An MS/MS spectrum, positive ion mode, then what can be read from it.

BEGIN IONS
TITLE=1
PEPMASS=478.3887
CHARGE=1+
81.071 5 C6H9+
88.113 100 C5H14N+
93.070 11 C7H9+
95.086 4 C7H11+
107.086 7 C8H11+
121.102 4
149.096 4 C10H13O+
163.148 10 C12H19+
187.148 4 C14H19+
205.159 9 C14H21O+
223.169 11 C14H23O2+
237.185 5 C15H25O2+
311.295 5 C20H39O2+
461.361 6 C29H49O4+ (NH3 lost)
END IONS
Precursor ion composition C29H52NO4+; no structure assigned. Observed at 3.7 min.

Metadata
Organism: Homo sapiens
Preparation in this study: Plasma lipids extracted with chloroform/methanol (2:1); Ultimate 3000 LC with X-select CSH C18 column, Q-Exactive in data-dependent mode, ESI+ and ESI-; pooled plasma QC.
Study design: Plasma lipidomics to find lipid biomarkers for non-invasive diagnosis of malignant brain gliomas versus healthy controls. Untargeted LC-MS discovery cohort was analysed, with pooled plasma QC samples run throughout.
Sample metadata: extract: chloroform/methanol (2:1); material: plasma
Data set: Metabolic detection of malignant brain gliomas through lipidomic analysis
